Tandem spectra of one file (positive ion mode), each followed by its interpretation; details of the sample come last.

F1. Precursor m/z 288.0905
113.9634/694 = C3NO2S+ (loss of C9H18O3)
123.0260/1998 = C7H7S+ (loss of C5H11NO5)
135.0445/410 = C8H7O2+ (loss of C4H11NO3S)
149.0056/1279 = C8H5OS+ (loss of C4H13NO4)
150.0677/407
151.0209/1693 = C8H7OS+ (loss of C4H11NO4)
167.0160/918 = C8H7O2S+ (loss of C4H11NO3)
175.0199/358
181.0316/1067 = C9H9O2S+ (loss of C3H9NO3)
182.0396/9999 = C9H10O2S+•
183.0473/1282 = C9H11O2S+ (loss of C3H7NO3)
191.0706/780 = C11H11O3+ (loss of CH7NO2S)
207.0475/1157 = C11H11O2S+ (loss of CH7NO3)
271.0645/605
Annotation?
Composition C12H18NO5S+; not identified further. Likely class: Phenols. Estimated probability 0.91. RT = 2.6 min

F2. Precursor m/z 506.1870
85.0285/872 = C4H5O2+
147.0437/9999 = C9H7O2+
163.0393/922 = C9H7O3+
165.0544/3896 = C9H9O3+
175.0375/787 = C10H7O3+
308.0908/1771
326.1010/998 = C18H16NO5+ (loss of C3H16O8)
360.2229/582
Annotation?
Ion C21H32NO13+, likely [M+NH4]+ of C21H28O13; structure open. Estimated probability 0.95. RT = 2.6 min.
Candidates for C21H28O13 [M+NH4]+, with the chance of each: O=C(C=Cc1ccc(OC2OC(CO)C(O)C(O)C2O)cc1)OC1OC(CO)C(O)C(O)C1O (in silico), p=20% | something else, p=80%

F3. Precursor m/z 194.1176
91.0541/3000 = C7H7+ (loss of C4H9NO2)
116.0620/723
123.0440/316 = C7H7O2+ (loss of C4H9N)
129.0698/720 = C10H9+ (loss of CH7NO2)
131.0491/529
131.0854/9999 = C10H11+ (loss of CH5NO2)
135.0440/298 = C8H7O2+ (loss of C3H9N)
137.0597/415 = C8H9O2+ (loss of C3H7N)
141.0699/600 = C11H9+ (loss of 2 H2O + NH3)
144.0569/1088
148.0518/276
149.0597/286 = C9H9O2+ (loss of C2H7N)
159.0804/4943 = C11H11O+ (loss of H2O + NH3)
177.0911/1152 = C11H13O2+ (loss of NH3)
What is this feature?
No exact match. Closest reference: Salsolinol, CC1NCCc2cc(O)c(O)cc21 ([M+H]+ 180.1019), shifted by +14.0157 (+CH2). (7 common, 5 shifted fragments) So [M+H]+ of C11H15NO2. Most simply one more CH2 (methylated form or homolog), position undetermined. Treat the relationship as a lead only. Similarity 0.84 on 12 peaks. RT = 1.4 min

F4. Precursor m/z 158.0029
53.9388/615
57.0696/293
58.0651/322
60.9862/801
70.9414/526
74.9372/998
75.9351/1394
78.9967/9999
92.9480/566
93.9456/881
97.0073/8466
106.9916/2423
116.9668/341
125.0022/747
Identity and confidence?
No confident match or formula. RT = 2.5 min

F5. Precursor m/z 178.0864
68.0494/498 = C4H6N+ (loss of C6H6O2)
79.0541/247 = C6H7+ (loss of C4H5NO2)
81.0698/436 = C6H9+ (loss of C4H3NO2)
91.0541/390 = C7H7+ (loss of C3H5NO2)
105.0698/187 = C8H9+ (loss of C2H3NO2)
109.0648/655 = C7H9O+ (loss of C3H3NO)
115.0543/294 = C9H7+ (loss of CH5NO2)
132.0808/196 = C9H10N+ (loss of CH2O2)
135.0441/2131 = C8H7O2+ (loss of C2H5N)
137.0597/1507 = C8H9O2+ (loss of C2H3N)
143.0493/476 = C10H7O+ (loss of H2O + NH3)
162.0551/230 = C9H8NO2+ (loss of CH4)
163.0629/1634 = C9H9NO2+•
178.0864/9999 = precursor
What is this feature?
Composition C10H12NO2+; not identified further. Estimated probability 1.00. RT = 1.4 min

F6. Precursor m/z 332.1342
61.0280/975 = C2H5O2+
69.0332/2104 = C4H5O+
71.0490/478 = C4H7O+
73.0282/428 = C3H5O2+
81.0331/644 = C5H5O+
85.0280/9999 = C4H5O2+
97.0281/3515 = C5H5O2+
99.0441/538 = C5H7O2+
107.0488/3161 = C7H7O+
109.0277/668 = C6H5O2+
127.0386/1981 = C6H7O3+
130.0369/369
145.0497/435 = C6H9O4+ (loss of C8H13NO4)
327.1844/401
What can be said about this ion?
Ion C14H22NO8+, likely [M+NH4]+ of C14H18O8; structure open. Estimated probability 0.97. RT = 2.5 min.
Candidates for C14H18O8 [M+NH4]+, with the chance of each: O=C(O)Cc1ccc(OC2OC(CO)C(O)C(O)C2O)cc1, p=14% | 2-Hydroxyphenylacetic acid O-b-glucoside, O=C(O)Cc1ccccc1OC1OC(CO)C(O)C(O)C1O, p=3% | something else, p=83%

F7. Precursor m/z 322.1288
91.0539/953 = C7H7+
102.1318/434
119.0489/724 = C8H7O+
137.0596/9999 = C8H9O2+ (loss of C8H11NO4)
141.0546/1328 = C7H9O3+ (loss of C9H11NO3)
149.0601/467 = C9H9O2+ (loss of C7H11NO4)
161.0585/528 = C10H9O2+ (loss of C6H11NO4)
162.0627/641
169.0498/1063 = C8H9O4+ (loss of C8H11NO2)
177.0546/748 = C10H9O3+ (loss of C6H11NO3)
197.9999/472
219.9494/508
247.8546/460
Best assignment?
Composition C16H20NO6+; not identified further. Estimated probability 0.98. RT = 2.0 min

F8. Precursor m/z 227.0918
72.9368/875
84.9593/2259
91.0539/1798 = C7H7+ (loss of C4H8O5)
93.0696/1321 = C7H9+ (loss of C4H6O5)
95.0487/1399 = C6H7O+ (loss of C5H8O4)
103.0539/2096 = C8H7+ (loss of C3H8O5)
107.0489/954 = C7H7O+ (loss of C4H8O4)
113.9634/997
121.0645/2849 = C8H9O+ (loss of C3H6O4)
123.0439/991 = C7H7O2+ (loss of C4H8O3)
131.0489/1307 = C9H7O+ (loss of C2H8O4)
137.0592/1621 = C8H9O2+ (loss of C3H6O3)
149.0596/1772 = C9H9O2+ (loss of C2H6O3)
167.0702/9999 = C9H11O3+ (loss of C2H4O2)
What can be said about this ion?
Ion C11H15O5+, likely [M+H]+ of C11H14O5; structure open. Estimated probability 0.98. RT = 1.4 min

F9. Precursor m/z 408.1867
85.0278/231 = C4H5O2+
137.0595/9999 = C8H9O2+
147.0438/760
151.0751/380 = C9H11O2+
179.0702/1017 = C10H11O3+
211.0966/3371 = C11H15O4+ (loss of C6H15NO6)
What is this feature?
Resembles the [M+NH4]+ spectrum of Dihydroconiferin (COc1cc(CCCO)ccc1OC1OC(CO)C(O)C(O)C1O, m/z 362.1809); the precursor differs by +CH2O2. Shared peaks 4, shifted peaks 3. Likely C17H26O10, observed as [M+NH4]+. The link is tentative. RT = 2.0 min

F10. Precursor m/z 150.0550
53.0387/2324 = C4H5+ (loss of C4H3NO2)
65.0387/1866 = C5H5+ (loss of C3H3NO2)
67.0544/5864 = C5H7+ (loss of C3HNO2)
67.9350/315
72.9373/359
77.0388/294
79.0544/482 = C6H7+ (loss of C2HNO2)
93.0576/464
94.0654/9999 = C6H8N+ (loss of C2O2)
95.0494/1213 = C6H7O+ (loss of C2HNO)
99.0036/279
106.0655/1265 = C7H8N+ (loss of CO2)
122.0605/2138 = C7H8NO+ (loss of CO)
150.0557/602 = precursor
What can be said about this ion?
Neutral formula C8H9NO3 ([M+H-H2O]+); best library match Pyridoxal, SMILES Cc1ncc(CO)c(C=O)c1O. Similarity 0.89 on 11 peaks. RT = 2.3 min

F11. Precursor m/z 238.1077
91.0540/1366 = C7H7+ (loss of C5H9NO4)
95.0489/296 = C6H7O+ (loss of C6H9NO3)
115.0541/510 = C9H7+ (loss of C3H9NO4)
117.0697/436 = C9H9+ (loss of C3H7NO4)
119.0490/1161
143.0490/868
145.0647/294 = C10H9O+ (loss of C2H7NO3)
151.0752/3925 = C9H11O2+ (loss of C3H5NO2)
160.0518/265
160.0756/306
175.0753/1927 = C11H11O2+ (loss of CH5NO2)
177.0784/2102 = C10H11NO2+•
192.1017/9999 = C11H14NO2+ (loss of CH2O2)
193.0858/284
What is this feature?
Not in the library, but it fragments like 3-Methyl-L-phenylalanine (Cc1cccc(CC(N)C(=O)O)c1) offset by +58.0055 = +C2H2O2. 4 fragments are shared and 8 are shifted. So [M+H]+ of C12H15NO4. Treat the relationship as a lead only. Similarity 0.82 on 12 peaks. RT = 1.4 min

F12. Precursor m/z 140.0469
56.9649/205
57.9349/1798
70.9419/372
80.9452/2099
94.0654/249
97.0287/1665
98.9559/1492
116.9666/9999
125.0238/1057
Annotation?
Unknown. RT = 1.5 min

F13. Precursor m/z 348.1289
61.0282/1160 = C2H5O2+
69.0332/2175 = C4H5O+
81.0332/698 = C5H5O+
85.0281/9999 = C4H5O2+
87.0439/290
91.0388/289
97.0281/2824 = C5H5O2+
99.0438/597 = C5H7O2+
109.0281/983 = C6H5O2+
123.0438/9672 = C7H7O2+
127.0386/1562 = C6H7O3+
141.0003/310
145.0495/427 = C6H9O4+
226.8932/347
What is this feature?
Ion C14H22NO9+, likely [M+NH4]+ of C14H18O9; structure open. Estimated probability 0.99. RT = 2.4 min.
Candidates for C14H18O9 [M+NH4]+, with the chance of each: O=C(O)Cc1ccc(O)c(OC2OC(CO)C(O)C(O)C2O)c1, p=17% | O=C(O)Cc1ccc(O)cc1OC1OC(CO)C(O)C(O)C1O, p=15% | Phenylacetic acid + 2O, O-Hex, O=C(O)Cc1cc(O)ccc1OC1OC(CO)C(O)C(O)C1O, p=5% | O=C(O)Cc1ccc(OC2OC(CO)C(O)C(O)C2O)c(O)c1 (in silico), p=5% | something else, p=58%

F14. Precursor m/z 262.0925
56.0663/255
70.0648/9999 = C4H8N+ (loss of C6H8O7)
71.0487/4777 = C4H7O+ (loss of C6H9NO6)
84.9595/429
87.0073/404 = C3H3O3+ (loss of C7H13NO4)
88.0753/3852 = C4H10NO+ (loss of C6H6O6)
98.0597/2524 = C5H8NO+ (loss of C5H8O6)
99.0437/278
100.0596/322
116.0702/5673 = C5H10NO2+ (loss of C5H6O5)
117.0540/696 = C5H9O3+ (loss of C5H7NO4)
130.0859/4668 = C6H12NO2+ (loss of C4H4O5)
134.0810/1225 = C5H12NO3+ (loss of C5H4O4)
Best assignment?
Composition C10H16NO7+; not identified further. Estimated probability 0.99. RT = 1.7 min

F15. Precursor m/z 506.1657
69.0331/307
85.0279/618 = C4H5O2+
127.0382/323
137.0587/230
162.0545/837 = C9H8NO2+
208.0607/652 = C10H10NO4+
290.0814/2624
291.0886/533
296.0917/5107 = C17H14NO4+
298.0716/556
308.0498/370
308.0916/9999 = C18H14NO4+ (loss of C6H14O7)
326.1021/8891 = C18H16NO5+ (loss of C6H12O6)
344.1125/3859 = C18H18NO6+ (loss of C6H10O5)
Annotation?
Ion C24H28NO11+, likely [M+H]+ of C24H27NO11; structure open. Estimated probability 0.92. RT = 2.5 min

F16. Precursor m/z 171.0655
53.9389/1661
55.0540/3706 = C4H7+ (loss of C4H4O4)
65.0383/6777 = C5H5+ (loss of C3H6O4)
68.9968/1909 = C3HO2+ (loss of C5H10O2)
70.9415/973
72.0440/6894
81.0331/1063 = C5H5O+ (loss of C3H6O3)
83.0488/1953 = C5H7O+ (loss of C3H4O3)
83.0852/1114 = C6H11+ (loss of C2O4)
88.9521/1772
89.0706/1474
97.0071/834
111.0437/9999 = C6H7O2+ (loss of C2H4O2)
139.0388/1431 = C7H7O3+ (loss of CH4O)
Which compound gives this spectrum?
Ion C8H11O4+, likely [M+H]+ of C8H10O4; structure open. Estimated probability 0.99. RT = 2.2 min

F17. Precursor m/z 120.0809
53.0384/248
77.0382/320
78.9966/275
91.0539/2157 = C7H7+ (loss of CH3N)
93.0695/1017 = C7H9+ (loss of HCN)
95.0487/3618
97.0072/547
102.0460/230
103.0538/9999 = C8H7+ (loss of NH3)
120.0804/2374 = precursor
Identity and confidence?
Composition C8H10N+; not identified further. Estimated probability 1.00. RT = 1.9 min

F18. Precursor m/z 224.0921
68.0492/1925 = C4H6N+ (loss of C7H8O4)
70.0284/3322 = C3H4NO+ (loss of C8H10O3)
91.0539/8466 = C7H7+ (loss of C4H7NO4)
111.0438/2768 = C6H7O2+ (loss of C5H7NO2)
114.9479/4953
115.0539/3081 = C9H7+ (loss of C2H7NO4)
119.0489/4013 = C8H7O+ (loss of C3H7NO3)
123.0438/5151 = C7H7O2+ (loss of C4H7NO2)
130.9816/3396
132.9585/2057
137.0595/9999 = C8H9O2+ (loss of C3H5NO2)
137.9641/1525
155.9744/3889
177.9569/1507
Annotation?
Composition C11H14NO4+; not identified further. Estimated probability 0.98. RT = 1.8 min

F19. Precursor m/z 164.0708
55.9342/3437
72.9368/2016
90.9474/2315
91.0539/2690 = C7H7+ (loss of C2H3NO2)
116.9659/1084
117.9658/1595
118.0648/9999 = C8H8N+ (loss of CH2O2)
118.9670/734
119.0489/698 = C8H7O+ (loss of CH3NO)
127.0181/626
137.0594/891 = C8H9O2+ (loss of HCN)
146.0598/5551 = C9H8NO+ (loss of H2O)
162.0547/2990
164.0703/1237 = precursor
Identity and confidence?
Composition C9H10NO2+; not identified further. Estimated probability 1.00. RT = 2.1 min.
Candidates for C9H9NO2 [M+H]+, with the chance of each: 3,4-dihydroisoquinoline-6,7-diol, Oc1cc2c(cc1O)CCN=C2, p=15% | 3,4-dihydroisoquinoline-7,8-diol, Oc1ccc2c(c1O)C=NCC2, p=7% | something else, p=78%

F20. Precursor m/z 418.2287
85.0281/834 = C4H5O2+
85.9931/313
89.0593/9999 = C4H9O2+
133.0856/5214 = C6H13O3+
135.0442/338
151.0967/549 = C6H15O4+
163.0384/781 = C9H7O3+
164.0428/741
195.1228/482 = C8H19O5+
201.0824/398
239.1488/1280 = C10H23O6+ (loss of C6H13NO5)
263.2582/364
Best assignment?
Ion C16H36NO11+, likely [M+NH4]+ of C16H32O11; structure open. Likely class: Organooxygen compounds. Estimated probability 0.95. RT = 2.6 min.
Candidates for C16H32O11 [M+NH4]+, with the chance of each: OCCOCCOCCOCCOCCOC1OC(CO)C(O)C(O)C1O (in silico), p=20% | something else, p=80%

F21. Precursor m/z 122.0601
53.0383/454 = C4H5+ (loss of C3H3NO)
62.9287/773
65.0382/467 = C5H5+ (loss of C2H3NO)
67.0539/1914 = C5H7+ (loss of C2HNO)
68.0127/749 = C3H2NO+ (loss of C4H6)
78.9966/2605
79.0411/466
79.0537/536 = C6H7+ (loss of HNCO)
80.0491/381
93.0569/796
94.0647/9999 = C6H8N+ (loss of CO)
95.0487/1361 = C6H7O+ (loss of HCN)
97.0072/2184
122.0596/3156 = precursor
Annotation?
Composition C7H8NO+; not identified further. Estimated probability 1.00. RT = 1.4 min

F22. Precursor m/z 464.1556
69.0332/1595 = C4H5O+
81.0332/660 = C5H5O+
85.0281/4887 = C4H5O2+
97.0280/2176 = C5H5O2+
109.0282/646 = C6H5O2+
127.0383/1424 = C6H7O3+
256.0969/1454 = C15H14NO3+
259.0842/836
266.0807/2187 = C16H12NO3+ (loss of C6H14O7)
272.0917/7319 = C15H14NO4+ (loss of C7H12O6)
274.1081/1000
284.0919/7358 = C16H14NO4+ (loss of C6H12O6)
302.1023/9999 = C16H16NO5+ (loss of C6H10O5)
428.0664/732
What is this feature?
Composition C22H26NO10+; not identified further. Estimated probability 1.00. RT = 2.5 min

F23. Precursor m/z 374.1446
69.0332/763 = C4H5O+
85.0280/2407 = C4H5O2+
97.0283/942 = C5H5O2+
126.0548/466 = C6H8NO2+
137.0596/561 = C8H9O2+
138.0546/9999 = C7H8NO2+
150.0549/871 = C8H8NO2+
154.0491/918 = C7H8NO3+
154.0859/550 = C8H12NO2+
182.0809/3938 = C9H12NO3+ (loss of C7H12O6)
212.0914/2168 = C10H14NO4+ (loss of C6H10O5)
229.0000/431
230.0030/467
237.9916/649
What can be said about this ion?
Composition C16H24NO9+; not identified further. Estimated probability 0.96. RT = 2.4 min

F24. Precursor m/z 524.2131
141.1271/307
151.0753/973 = C9H11O2+
192.1021/1235 = C11H14NO2+
193.1096/4577 = C11H15NO2+•
194.1173/9911 = C11H16NO2+
356.1707/1404 = C17H26NO7+ (loss of C8H8O4)
362.1590/9999 = C19H24NO6+ (loss of C6H10O5)
362.2109/367
524.2101/1385 = precursor
What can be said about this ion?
Best ion formula, uncertain: C25H34NO11+. Estimated probability 0.87. RT = 2.3 min

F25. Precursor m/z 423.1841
68.0724/497
70.9042/413
163.0382/1769 = C9H7O3+
245.9437/515
261.1306/6938 = C10H22NaO6+ (loss of C6H10O5)
346.9380/501
423.1835/9999 = precursor
What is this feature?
Ion C16H32NaO11+, likely [M+Na]+ of C16H32O11; structure open. Likely class: Organooxygen compounds. Another ion of the same compound would help confirm this. Estimated probability 0.93. RT = 2.6 min

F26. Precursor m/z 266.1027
70.0083/334
84.9594/1033
89.0413/296
91.0540/942 = C7H7+ (loss of C6H9NO5)
119.0490/3381 = C8H7O+ (loss of C5H9NO4)
147.0438/9999 = C9H7O2+ (loss of C4H9NO3)
166.9198/391
200.9085/353
204.1006/413 = C12H14NO2+ (loss of CH2O3)
207.8983/441
207.9778/300
256.2461/357
Which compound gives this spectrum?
Composition C13H16NO5+; not identified further. Estimated probability 0.99. RT = 2.5 min

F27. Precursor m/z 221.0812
68.9968/9882 = C3HO2+ (loss of C9H12O2)
87.0073/5732 = C3H3O3+ (loss of C9H10O)
105.0179/5190 = C3H5O4+ (loss of C9H8)
111.0073/3545 = C5H3O3+ (loss of C7H10O)
115.0386/4975 = C5H7O3+ (loss of C7H6O)
119.0489/2302 = C8H7O+ (loss of C4H6O3)
129.0179/7402 = C5H5O4+ (loss of C7H8)
133.0493/9999 = C5H9O4+ (loss of C7H4)
135.0438/2418 = C8H7O2+ (loss of C4H6O2)
147.0438/3838 = C9H7O2+ (loss of C3H6O2)
157.0492/2932 = C7H9O4+ (loss of C5H4)
162.0670/2590 = C10H10O2+•
163.0386/4704 = C9H7O3+ (loss of C3H6O)
175.0388/2164 = C10H7O3+ (loss of C2H6O)
What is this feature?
Composition C12H13O4+; not identified further. May be an in-source fragment. Estimated probability 1.00. RT = 2.6 min

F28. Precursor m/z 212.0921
56.9646/2127
67.0538/1997 = C5H7+ (loss of C5H7NO4)
82.0648/2756 = C5H8N+ (loss of C5H6O4)
94.0648/7944 = C6H8N+ (loss of C4H6O4)
110.0598/6547 = C6H8NO+ (loss of C4H6O3)
112.0390/2168 = C5H6NO2+ (loss of C5H8O2)
120.0440/4323 = C7H6NO+ (loss of C3H8O3)
122.0597/8368 = C7H8NO+ (loss of C3H6O3)
138.0547/9999 = C7H8NO2+ (loss of C3H6O2)
140.0339/4065 = C6H6NO3+ (loss of C4H8O)
140.0704/5839 = C7H10NO2+ (loss of C3H4O2)
150.0546/4035 = C8H8NO2+ (loss of C2H6O2)
166.0494/2573 = C8H8NO3+ (loss of C2H6O)
184.0965/2783 = C9H14NO3+ (loss of CO)
Best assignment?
Composition C10H14NO4+; not identified further. Estimated probability 1.00. RT = 2.2 min

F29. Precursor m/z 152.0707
79.0539/4628 = C6H7+ (loss of C2H3NO2)
81.0332/939 = C5H5O+ (loss of C3H5NO)
89.0383/354
95.0488/2066 = C6H7O+ (loss of C2H3NO)
106.0648/2442 = C7H8N+ (loss of CH2O2)
107.0488/9999 = C7H7O+ (loss of CH3NO)
109.0281/763 = C6H5O2+ (loss of C2H5N)
123.0437/371
134.0598/1638 = C8H8NO+ (loss of H2O)
135.0438/727 = C8H7O2+ (loss of NH3)
What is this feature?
Composition C8H10NO2+; not identified further. Likely class: Phenols. Estimated probability 1.00. RT = 2.1 min.
Candidates for C8H11NO3 [M+H-H2O]+, with the chance of each: Norepinephrine, NCC(O)c1ccc(O)c(O)c1, p=38% | 2-(2-amino-1-hydroxyethyl)benzene-1,4-diol, NCC(O)c1cc(O)ccc1O, p=3% | something else, p=59%

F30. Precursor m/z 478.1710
69.0334/219 = C4H5O+
85.0284/236 = C4H5O2+
97.0282/157
127.0390/147
137.0600/257 = C8H9O2+
150.0548/626 = C8H8NO2+
151.0751/2265 = C9H11O2+
164.0704/4221 = C9H10NO2+
180.0654/637 = C9H10NO3+
270.1129/414
298.1074/705 = C17H16NO4+ (loss of C6H12O6)
300.1230/1933 = C17H18NO4+ (loss of C6H10O6)
316.1176/5004 = C17H18NO5+ (loss of C6H10O5)
478.1691/9999 = precursor
Which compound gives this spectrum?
Best ion formula, uncertain: C23H28NO10+. Estimated probability 0.66. RT = 2.5 min

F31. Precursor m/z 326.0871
96.0077/220
106.0648/642 = C7H8N+
107.0489/2759 = C7H7O+
123.0438/295
134.0599/972 = C8H8NO+ (loss of C6H8O7)
135.0440/4726 = C8H7O2+ (loss of C6H9NO6)
151.0626/1170 = C8H9NO2+•
152.0706/9999 = C8H10NO2+ (loss of C6H6O6)
162.0550/229
178.0498/261
190.0497/259
228.0652/302
230.8585/233
308.1076/238
What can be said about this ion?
Best ion formula, uncertain: C14H16NO8+. Estimated probability 0.79. RT = 2.4 min

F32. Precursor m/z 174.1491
55.9342/787
56.9646/516
58.0649/4392 = C3H8N+ (loss of C6H12O2)
59.0727/2273
60.0805/9999 = C3H10N+ (loss of C6H10O2)
69.0696/1815 = C5H9+ (loss of C4H11NO2)
72.9368/599
73.0645/849 = C4H9O+ (loss of C5H11NO)
90.9474/516
106.0647/393
118.0648/843
132.0806/1141
144.0804/492
145.0887/363
What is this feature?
Composition C9H20NO2+; not identified further. Estimated probability 0.99. RT = 1.4 min.
Candidates for C9H19NO2 [M+H]+, with the chance of each: 3-methyl-2-(trimethylammonio)pentanoate, CCC(C)C(C(=O)[O-])[N+](C)(C)C, p=10% | [(1S)-1-carboxy-3-methylbutyl]-trimethylazanium, CC(C)CC(C(=O)[O-])[N+](C)(C)C, p=3% | something else, p=87%

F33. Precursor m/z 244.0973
55.9343/699
84.0803/603
91.0538/907 = C7H7+ (loss of C7H7NO3)
93.0695/1625 = C7H9+ (loss of C7H5NO3)
95.0491/539 = C6H7O+ (loss of C8H7NO2)
97.0279/1078 = C5H5O2+ (loss of C9H9NO)
100.0753/1267
103.0538/1072 = C8H7+ (loss of C6H7NO3)
112.0753/1083 = C6H10NO+ (loss of C8H4O2)
121.0645/9999 = C8H9O+ (loss of C6H5NO2)
124.0387/567 = C6H6NO2+ (loss of C8H8O)
164.0699/388
203.8832/485
208.0968/536
What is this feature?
Composition C14H14NO3+; not identified further. Estimated probability 0.99. RT = 1.9 min

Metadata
Organism: Piper nigrum
Method: Orbitrap ID-X, LC-MS/MS
Title: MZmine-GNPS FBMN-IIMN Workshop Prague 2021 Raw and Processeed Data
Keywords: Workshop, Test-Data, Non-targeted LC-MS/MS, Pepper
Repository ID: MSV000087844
